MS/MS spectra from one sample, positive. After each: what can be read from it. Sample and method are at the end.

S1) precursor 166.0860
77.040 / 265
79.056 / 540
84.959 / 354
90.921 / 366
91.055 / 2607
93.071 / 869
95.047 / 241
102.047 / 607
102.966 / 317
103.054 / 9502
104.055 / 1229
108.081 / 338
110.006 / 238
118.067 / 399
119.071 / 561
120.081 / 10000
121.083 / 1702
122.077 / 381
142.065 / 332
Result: C9H11NO2, seen as [M+H]+. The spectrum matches Phenylalanine, NC(Cc1ccccc1)C(=O)O (MSI level 2). Isomers are not excluded. Compound class: Carboxylic acids and derivatives. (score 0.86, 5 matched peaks). Retention 30 s.
Annotated peaks: 91.055 C7H7+ benzyl/tropylium; 93.071 C7H9+ (piece *Cc1ccccc1); 103.054 C8H7+ (loss of CH5NO2); 120.081 C8H10N+ phenylalanine immonium

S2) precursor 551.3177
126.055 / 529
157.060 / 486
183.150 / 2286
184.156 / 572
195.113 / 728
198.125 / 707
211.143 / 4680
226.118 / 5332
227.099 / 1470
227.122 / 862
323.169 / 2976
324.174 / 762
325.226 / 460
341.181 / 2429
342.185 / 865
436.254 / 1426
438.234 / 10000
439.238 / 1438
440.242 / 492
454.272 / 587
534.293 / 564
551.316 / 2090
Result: C26H43N6O7+; most likely C26H42N6O7 as [M+H]+. No structure assigned. Likely class: Polypeptides. Retention 147 s.
Annotated peaks: 126.055 C6H8NO2+; 157.060 C6H9N2O3+; 195.113 C10H15N2O2+; 211.143 C11H19N2O2+; 226.118 C10H16N3O3+; 227.099 C5H15N4O6+; 341.181 C15H25N4O5+; 436.254 C21H34N5O5+; 438.234 C20H32N5O6+; 534.293 C26H40N5O7+ (loss of NH3); 551.316 C26H43N6O7+ precursor
Candidates for C26H42N6O7 [M+H]+, with the chance of each: CCC(C)C(N)C(=O)N1CCCC1C(=O)N1CCCC1C(=O)NC(CCC(N)=O)C(=O)N1CCCC1C(=O)O (in silico), p=8%; CC(C)CC(N)C(=O)N1CCCC1C(=O)N1CCCC1C(=O)NC(CCC(N)=O)C(=O)N1CCCC1C(=O)O (in silico), p=4%; none of these, p=88%

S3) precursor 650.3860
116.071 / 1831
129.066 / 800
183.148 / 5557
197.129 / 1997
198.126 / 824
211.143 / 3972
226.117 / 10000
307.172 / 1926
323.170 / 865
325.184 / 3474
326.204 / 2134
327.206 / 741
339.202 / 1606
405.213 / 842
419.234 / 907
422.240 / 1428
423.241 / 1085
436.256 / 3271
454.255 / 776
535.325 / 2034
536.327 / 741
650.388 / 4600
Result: C31H52N7O8+; most likely C31H51N7O8 as [M+H]+. No structure assigned. Retention 186 s.
Annotated peaks: 116.071 C5H10NO2+; 129.066 C5H9N2O2+; 183.148 C10H19N2O+; 197.129 C10H17N2O2+; 211.143 C9H17N5O+•; 226.117 C8H14N6O2+•; 307.172 C10H23N6O5+; 326.204 C11H28N5O6+; 405.213 C20H29N4O5+; 422.240 C20H32N5O5+; 423.241 C26H33NO4+•; 436.256 C21H34N5O5+; 454.255 C22H36N3O7+; 650.388 C31H52N7O8+ precursor
Candidates for C31H51N7O8 [M+H]+, with the chance of each: CCC(C)C(NC(=O)C1CCCN1C(=O)C(CCC(N)=O)NC(=O)C1CCCN1C(=O)C(N)C(C)C)C(=O)N1CCCC1C(=O)O (in silico), p=7%; CC(C)CC(NC(=O)C1CCCN1C(=O)C(CCC(N)=O)NC(=O)C1CCCN1C(=O)C(N)C(C)C)C(=O)N1CCCC1C(=O)O (in silico), p=4%; none of these, p=89%

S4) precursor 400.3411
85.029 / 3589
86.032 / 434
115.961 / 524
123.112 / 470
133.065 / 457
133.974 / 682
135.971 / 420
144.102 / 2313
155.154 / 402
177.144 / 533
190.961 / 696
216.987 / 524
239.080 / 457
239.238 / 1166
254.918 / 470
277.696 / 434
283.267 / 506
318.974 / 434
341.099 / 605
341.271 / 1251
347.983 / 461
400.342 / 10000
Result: acylcarnitine; CAR 16:0; C23H45NO4; [M+H]+. The spectrum gives chain length, not branching or attachment site. Retention 427 s.
Annotated peaks: 85.029 C4H5O2+; 133.065 C9H9O+; 144.102 C7H14NO2+; 400.342 C23H46NO4+ precursor

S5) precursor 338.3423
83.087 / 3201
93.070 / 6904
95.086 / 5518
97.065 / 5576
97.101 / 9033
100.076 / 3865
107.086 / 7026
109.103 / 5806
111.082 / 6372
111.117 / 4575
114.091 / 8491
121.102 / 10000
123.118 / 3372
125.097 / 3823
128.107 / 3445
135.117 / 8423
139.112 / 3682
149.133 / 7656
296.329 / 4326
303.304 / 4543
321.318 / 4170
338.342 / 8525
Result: The ion is C22H44NO+. Likely class: Fatty Acyls. Retention 553 s.
Annotated peaks: 93.070 C7H9+; 95.086 C7H11+; 97.065 C6H9O+; 97.101 C7H13+; 100.076 C5H10NO+; 107.086 C8H11+; 111.117 C8H15+; 114.091 C6H12NO+; 121.102 C9H13+; 123.118 C9H15+; 125.097 C8H13O+; 128.107 C7H14NO+; 135.117 C10H15+; 139.112 C9H15O+; 149.133 C11H17+; 303.304 C22H39+ (loss of H2O + NH3); 338.342 C22H44NO+ precursor

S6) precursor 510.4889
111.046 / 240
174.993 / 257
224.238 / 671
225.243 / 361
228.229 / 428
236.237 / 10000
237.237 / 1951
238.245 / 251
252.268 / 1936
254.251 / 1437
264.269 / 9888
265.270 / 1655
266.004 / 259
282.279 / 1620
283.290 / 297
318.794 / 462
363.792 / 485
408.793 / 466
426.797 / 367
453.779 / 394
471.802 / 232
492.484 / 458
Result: Lipid: Cer 32:1;O2 (C32H63NO3, [M+H]+). Retention 613 s.
Annotated peaks: 224.238 C15H30N+; 236.237 C16H30N+; 252.268 C17H34N+; 264.269 C18H34N+; 282.279 C18H36NO+

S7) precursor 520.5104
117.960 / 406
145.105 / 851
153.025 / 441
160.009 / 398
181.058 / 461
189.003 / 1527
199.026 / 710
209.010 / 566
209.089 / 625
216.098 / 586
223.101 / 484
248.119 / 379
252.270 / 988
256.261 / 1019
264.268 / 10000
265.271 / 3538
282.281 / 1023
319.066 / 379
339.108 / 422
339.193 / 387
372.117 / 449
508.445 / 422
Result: Lipid: Cer 18:1;O2/16:0 (C34H67NO3, [M+H-H2O]+). Retention 645 s.
Annotated peaks: 264.268 C18H34N+

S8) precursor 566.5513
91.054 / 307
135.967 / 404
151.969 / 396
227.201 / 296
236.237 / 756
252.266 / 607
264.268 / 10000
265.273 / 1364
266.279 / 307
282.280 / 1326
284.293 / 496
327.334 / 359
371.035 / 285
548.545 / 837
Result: Lipid: Cer 18:1;O2/18:0 (C36H71NO3, [M+H]+). Double-bond positions are not determined. Retention 685 s.
Annotated peaks: 236.237 C16H30N+; 264.268 C18H34N+; 282.280 C18H36NO+; 284.293 C18H38NO+

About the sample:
Sample origin: Homo sapiens
Acquired on: maXis
Material: breast milk
Method: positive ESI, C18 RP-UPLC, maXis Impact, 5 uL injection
Clinical group: healthy
Extract: methanol-water (4:1)
Keywords: breast milk, GNPS, SEED CMI
